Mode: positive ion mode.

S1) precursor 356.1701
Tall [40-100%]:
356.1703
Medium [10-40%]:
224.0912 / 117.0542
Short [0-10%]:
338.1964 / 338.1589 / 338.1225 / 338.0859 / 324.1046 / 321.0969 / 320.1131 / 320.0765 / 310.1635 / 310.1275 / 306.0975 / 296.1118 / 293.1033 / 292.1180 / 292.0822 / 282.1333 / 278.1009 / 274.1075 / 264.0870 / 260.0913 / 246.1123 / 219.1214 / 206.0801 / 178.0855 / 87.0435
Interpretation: Ion C17H26NO7+, likely [M+H]+ of C17H25NO7; structure open. (p = 0.76). RT = 2.8 min.
Peak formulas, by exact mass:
  87.0435 C4H7O2+
  117.0542 C5H9O3+
  178.0855 C10H12NO2+
  224.0912 C11H14NO4+
  278.1009 C14H16NO5+ (C3H10O2 lost)
  282.1333 C14H20NO5+ (C3H6O2 lost)
  296.1118 C14H18NO6+ (C3H8O lost)
  310.1275 C15H20NO6+ (C2H6O lost)
  338.1589 C17H24NO6+ (H2O lost)
  356.1703 precursor

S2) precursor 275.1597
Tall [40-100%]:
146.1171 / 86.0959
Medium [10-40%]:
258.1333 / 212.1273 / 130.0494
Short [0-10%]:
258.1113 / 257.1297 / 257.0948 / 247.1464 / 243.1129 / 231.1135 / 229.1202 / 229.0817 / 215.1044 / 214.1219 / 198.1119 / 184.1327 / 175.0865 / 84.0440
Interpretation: Level 3: related to the [M+H]+ ion of gamma-Glutamylleucine, CC(C)CC(N=C(O)CCC(N)C(=O)O)C(=O)O, with +CH2 (+14.0157 Da). So [M+H]+ of C12H22N2O5. Suggests one more CH2 (methylated form or homolog). The formula is firmer than the structure. RT = 3.3 min.
Peak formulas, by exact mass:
  84.0440 C4H6NO+
  86.0959 C5H12N+
  130.0494 C5H8NO3+
  146.1171 C7H16NO2+
  184.1327 C10H18NO2+ (C2H5NO3 lost)
  198.1119 C10H16NO3+ (C2H7NO2 lost)
  212.1273 C11H18NO3+ (CH5NO2 lost)
  258.1333 C12H20NO5+ (NH3 lost)

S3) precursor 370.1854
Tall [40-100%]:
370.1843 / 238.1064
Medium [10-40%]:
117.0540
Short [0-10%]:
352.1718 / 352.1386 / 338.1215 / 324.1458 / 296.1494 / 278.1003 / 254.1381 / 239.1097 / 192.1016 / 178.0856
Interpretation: Ion formula probably C18H28NO7+. (p = 0.53). RT = 3.5 min.
Peak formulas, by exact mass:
  117.0540 C5H9O3+
  178.0856 C10H12NO2+
  238.1064 C12H16NO4+
  370.1843 precursor

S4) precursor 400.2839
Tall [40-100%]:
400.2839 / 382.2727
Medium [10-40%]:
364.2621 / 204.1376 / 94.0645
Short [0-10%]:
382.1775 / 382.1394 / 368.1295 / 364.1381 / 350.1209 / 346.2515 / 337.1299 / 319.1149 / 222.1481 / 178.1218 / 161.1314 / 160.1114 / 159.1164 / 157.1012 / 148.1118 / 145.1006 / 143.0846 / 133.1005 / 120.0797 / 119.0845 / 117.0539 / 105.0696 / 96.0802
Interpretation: Ion C25H38NO3+, likely [M+H]+ of C25H37NO3; structure open. (p = 0.82). RT = 3.6 min.
Peak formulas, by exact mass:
  94.0645 C6H8N+
  96.0802 C6H10N+
  105.0696 C8H9+
  117.0539 C5H9O3+
  119.0845 C9H11+
  133.1005 C10H13+
  143.0846 C11H11+
  145.1006 C11H13+
  148.1118 C10H14N+
  157.1012 C12H13+
  159.1164 C12H15+
  160.1114 C11H14N+
  161.1314 C12H17+
  178.1218 C11H16NO+
  204.1376 C13H18NO+
  222.1481 C13H20NO2+
  346.2515 C25H32N+ (3 H2O lost)
  364.2621 C25H34NO+ (2 H2O lost)
  382.2727 C25H36NO2+ (H2O lost)
  400.2839 precursor

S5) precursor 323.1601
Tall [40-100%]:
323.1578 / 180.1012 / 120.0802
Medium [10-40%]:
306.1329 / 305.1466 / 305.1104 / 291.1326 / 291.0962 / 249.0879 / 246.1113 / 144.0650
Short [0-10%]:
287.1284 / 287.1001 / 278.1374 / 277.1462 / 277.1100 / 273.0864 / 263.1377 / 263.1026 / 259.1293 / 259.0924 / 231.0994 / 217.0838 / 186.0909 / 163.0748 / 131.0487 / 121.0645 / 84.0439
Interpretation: Ion C16H23N2O5+, likely [M+H]+ of C16H22N2O5; structure open. Class: Carboxylic acids and derivatives. (p = 0.98). RT = 3.9 min.
Peak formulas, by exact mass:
  84.0439 C4H6NO+
  120.0802 C8H10N+
  121.0645 C8H9O+
  131.0487 C9H7O+
  144.0650 C6H10NO3+
  163.0748 C10H11O2+
  180.1012 C10H14NO2+
  186.0909 C12H12NO+
  246.1113 C14H16NO3+ (C2H7NO2 lost)
  263.1026 C13H15N2O4+ (C3H8O lost)
  263.1377 C14H19N2O3+ (C2H4O2 lost)
  278.1374 C15H20NO4+ (CH3NO lost)
  291.1326 C15H19N2O4+ (CH4O lost)
  306.1329 C16H20NO5+ (NH3 lost)
  323.1578 precursor

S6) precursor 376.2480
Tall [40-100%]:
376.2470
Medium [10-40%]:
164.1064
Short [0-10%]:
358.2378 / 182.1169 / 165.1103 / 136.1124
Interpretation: Composition C22H34NO4+; not identified further. (p = 0.99). RT = 4.5 min.
Peak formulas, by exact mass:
  164.1064 C10H14NO+
  182.1169 C10H16NO2+
  376.2470 precursor

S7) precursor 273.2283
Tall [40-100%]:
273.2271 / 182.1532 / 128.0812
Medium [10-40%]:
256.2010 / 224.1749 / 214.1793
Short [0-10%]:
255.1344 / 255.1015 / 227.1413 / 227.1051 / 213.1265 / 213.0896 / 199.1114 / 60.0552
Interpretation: Ion C13H29N4O2+, likely [M+H]+ of C13H28N4O2; structure open. (p = 0.91). RT = 4.6 min.
Possible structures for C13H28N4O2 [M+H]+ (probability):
  3-carbamimidamido-N-(2-methoxyheptyl)-2-methylpropanamide, CCCCCC(CNC(=O)C(C)CNC(=N)N)OC (21%)
  CCCCCC(CNC(=O)C(C)CNC=NN)OC (17%)
  other (62%)
Peak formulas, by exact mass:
  128.0812 C5H10N3O+
  182.1532 C11H20NO+ (C2H9N3O lost)
  214.1793 C12H24NO2+ (CH5N3 lost)
  224.1749 C12H22N3O+ (CH7NO lost)
  256.2010 C13H26N3O2+ (NH3 lost)
  273.2271 precursor

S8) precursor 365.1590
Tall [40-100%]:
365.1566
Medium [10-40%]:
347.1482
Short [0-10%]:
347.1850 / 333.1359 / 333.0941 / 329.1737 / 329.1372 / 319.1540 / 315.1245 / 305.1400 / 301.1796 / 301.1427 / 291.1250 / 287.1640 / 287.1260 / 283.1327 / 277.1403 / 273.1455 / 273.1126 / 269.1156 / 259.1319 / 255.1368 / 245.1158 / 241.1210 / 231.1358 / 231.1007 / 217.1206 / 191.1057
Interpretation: Ion C19H25O7+, likely [M+H]+ of C19H24O7; structure open. (p = 0.92). RT = 5.6 min.
Peak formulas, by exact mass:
  191.1057 C12H15O2+
  217.1206 C14H17O2+
  231.1007 C14H15O3+
  241.1210 C16H17O2+
  245.1158 C15H17O3+
  255.1368 C17H19O2+
  259.1319 C16H19O3+
  269.1156 C17H17O3+ (C2H8O4 lost)
  283.1327 C18H19O3+ (CH6O4 lost)
  287.1260 C17H19O4+ (C2H6O3 lost)
  287.1640 C18H23O3+ (CH2O4 lost)
  301.1427 C18H21O4+ (CH2O2 + H2O lost)
  329.1372 C19H21O5+ (2 H2O lost)
  347.1482 C19H23O6+ (H2O lost)
  365.1566 precursor

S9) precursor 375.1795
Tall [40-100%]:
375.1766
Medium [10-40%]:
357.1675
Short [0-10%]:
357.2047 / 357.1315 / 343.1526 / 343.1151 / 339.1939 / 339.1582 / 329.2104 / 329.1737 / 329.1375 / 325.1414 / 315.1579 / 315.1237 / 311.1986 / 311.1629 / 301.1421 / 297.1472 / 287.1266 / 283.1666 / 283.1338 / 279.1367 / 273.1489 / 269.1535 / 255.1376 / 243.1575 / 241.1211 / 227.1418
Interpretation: Ion C21H27O6+, likely [M+H]+ of C21H26O6; structure open. (p = 0.74). RT = 6.6 min.
Peak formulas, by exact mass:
  227.1418 C16H19O+
  241.1211 C16H17O2+
  243.1575 C13H23O4+
  255.1376 C17H19O2+
  269.1535 C18H21O2+
  279.1367 C19H19O2+ (C2H8O4 lost)
  287.1266 C17H19O4+ (C4H8O2 lost)
  297.1472 C19H21O3+ (C2H6O3 lost)
  301.1421 C18H21O4+ (C3H6O2 lost)
  311.1629 C20H23O3+ (CH2O2 + H2O lost)
  315.1579 C19H23O4+ (C2H4O2 lost)
  325.1414 C20H21O4+ (CH6O2 lost)
  329.1375 C19H21O5+ (C2H6O lost)
  329.1737 C20H25O4+ (CH2O2 lost)
  339.1582 C21H23O4+ (2 H2O lost)
  343.1526 C20H23O5+ (CH4O lost)
  357.1675 C21H25O5+ (H2O lost)
  375.1766 precursor

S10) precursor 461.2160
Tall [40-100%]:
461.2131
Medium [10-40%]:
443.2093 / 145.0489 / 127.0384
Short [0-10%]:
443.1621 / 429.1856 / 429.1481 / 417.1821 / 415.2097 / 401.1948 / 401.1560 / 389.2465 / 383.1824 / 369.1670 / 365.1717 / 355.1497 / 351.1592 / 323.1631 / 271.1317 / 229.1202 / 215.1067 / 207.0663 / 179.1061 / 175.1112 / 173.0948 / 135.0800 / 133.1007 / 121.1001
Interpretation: Composition C25H33O8+; not identified further. (p = 0.95). RT = 6.7 min.
Peak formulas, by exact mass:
  121.1001 C9H13+
  127.0384 C6H7O3+
  133.1007 C10H13+
  135.0800 C9H11O+
  145.0489 C6H9O4+
  173.0948 C12H13O+
  175.1112 C12H15O+
  179.1061 C11H15O2+
  215.1067 C14H15O2+
  271.1317 C17H19O3+
  323.1631 C21H23O3+
  401.1948 C23H29O6+ (C2H4O2 lost)
  415.2097 C24H31O6+ (CH2O2 lost)
  461.2131 precursor

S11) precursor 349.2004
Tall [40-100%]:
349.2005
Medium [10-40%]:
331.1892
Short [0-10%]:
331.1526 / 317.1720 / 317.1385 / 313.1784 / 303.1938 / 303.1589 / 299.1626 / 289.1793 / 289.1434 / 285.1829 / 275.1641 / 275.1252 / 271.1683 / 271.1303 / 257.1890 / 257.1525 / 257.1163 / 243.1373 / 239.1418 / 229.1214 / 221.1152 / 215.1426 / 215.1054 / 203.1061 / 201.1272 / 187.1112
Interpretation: Ion C20H29O5+, likely [M+H]+ of C20H28O5; structure open. (p = 0.89). RT = 7.7 min.
Peak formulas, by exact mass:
  187.1112 C13H15O+
  201.1272 C14H17O+
  203.1061 C13H15O2+
  215.1054 C14H15O2+
  215.1426 C15H19O+
  229.1214 C15H17O2+
  239.1418 C17H19O+
  243.1373 C16H19O2+
  257.1525 C17H21O2+ (C3H8O3 lost)
  257.1890 C18H25O+ (C2H4O4 lost)
  271.1683 C18H23O2+ (C2H6O3 lost)
  285.1829 C19H25O2+ (CH2O2 + H2O lost)
  289.1793 C18H25O3+ (C2H4O2 lost)
  299.1626 C19H23O3+ (CH6O2 lost)
  303.1589 C18H23O4+ (C2H6O lost)
  303.1938 C19H27O3+ (CH2O2 lost)
  313.1784 C20H25O3+ (2 H2O lost)
  331.1892 C20H27O4+ (H2O lost)
  349.2005 precursor

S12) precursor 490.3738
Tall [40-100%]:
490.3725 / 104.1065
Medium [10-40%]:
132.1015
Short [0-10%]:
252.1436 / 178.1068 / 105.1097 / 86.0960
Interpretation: Composition C26H52NO7+; not identified further. (p = 0.99). RT = 9.0 min.
Peak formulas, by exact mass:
  104.1065 C5H14NO+
  132.1015 C6H14NO2+
  178.1068 C7H16NO4+
  490.3725 precursor

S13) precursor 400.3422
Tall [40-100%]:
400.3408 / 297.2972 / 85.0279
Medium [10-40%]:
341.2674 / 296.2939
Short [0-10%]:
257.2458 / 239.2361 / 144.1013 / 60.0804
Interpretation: Fragments are those of a acylcarnitine. Mass fits CAR 16:0, C23H45NO4, as [M+H]+. Branching and the place of the chain on the backbone are not determined. RT = 9.2 min.
Peak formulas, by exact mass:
  60.0804 C3H10N+
  85.0279 C4H5O2+
  144.1013 C7H14NO2+
  239.2361 C16H31O+
  296.2939 C19H38NO+
  341.2674 C20H37O4+ (C3H9N lost)
  400.3408 precursor

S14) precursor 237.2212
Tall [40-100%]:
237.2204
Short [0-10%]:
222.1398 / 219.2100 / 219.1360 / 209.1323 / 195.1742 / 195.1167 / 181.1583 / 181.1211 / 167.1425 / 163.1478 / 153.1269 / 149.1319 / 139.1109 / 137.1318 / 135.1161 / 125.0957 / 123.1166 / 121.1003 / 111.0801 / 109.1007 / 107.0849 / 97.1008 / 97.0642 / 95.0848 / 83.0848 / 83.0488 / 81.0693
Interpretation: Composition C16H29O+; not identified further. (p = 1.00). RT = 10.4 min.
Peak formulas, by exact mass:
  81.0693 C6H9+
  83.0488 C5H7O+
  83.0848 C6H11+
  95.0848 C7H11+
  97.0642 C6H9O+
  97.1008 C7H13+
  107.0849 C8H11+
  109.1007 C8H13+
  111.0801 C7H11O+
  121.1003 C9H13+
  123.1166 C9H15+
  125.0957 C8H13O+
  135.1161 C10H15+
  137.1318 C10H17+
  139.1109 C9H15O+ (C7H14 lost)
  149.1319 C11H17+ (C5H12O lost)
  153.1269 C10H17O+ (C6H12 lost)
  163.1478 C12H19+ (C4H10O lost)
  167.1425 C11H19O+ (C5H10 lost)
  181.1583 C12H21O+ (C4H8 lost)
  195.1742 C13H23O+ (C3H6 lost)
  219.2100 C16H27+ (H2O lost)
  237.2204 precursor

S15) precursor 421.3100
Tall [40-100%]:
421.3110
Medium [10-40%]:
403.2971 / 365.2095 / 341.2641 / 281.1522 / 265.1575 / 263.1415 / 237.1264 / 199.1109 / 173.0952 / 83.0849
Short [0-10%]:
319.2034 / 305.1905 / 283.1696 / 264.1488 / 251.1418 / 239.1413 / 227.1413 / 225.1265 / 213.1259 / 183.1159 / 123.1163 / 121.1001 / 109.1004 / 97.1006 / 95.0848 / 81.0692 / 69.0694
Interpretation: Composition C29H41O2+; not identified further. (p = 0.94). RT = 10.8 min.
Peak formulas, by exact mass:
  69.0694 C5H9+
  81.0692 C6H9+
  83.0849 C6H11+
  95.0848 C7H11+
  97.1006 C7H13+
  109.1004 C8H13+
  121.1001 C9H13+
  123.1163 C9H15+
  173.0952 C12H13O+
  183.1159 C14H15+
  199.1109 C14H15O+
  213.1259 C15H17O+
  225.1265 C16H17O+
  227.1413 C16H19O+
  237.1264 C17H17O+
  239.1413 C17H19O+
  251.1418 C18H19O+
  263.1415 C19H19O+
  265.1575 C19H21O+
  281.1522 C19H21O2+
  319.2034 C23H27O+
  403.2971 C29H39O+ (H2O lost)
  421.3110 precursor

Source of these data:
Source given for the study: environmental samples
Instrument: LTQ Orbitrap Elite
This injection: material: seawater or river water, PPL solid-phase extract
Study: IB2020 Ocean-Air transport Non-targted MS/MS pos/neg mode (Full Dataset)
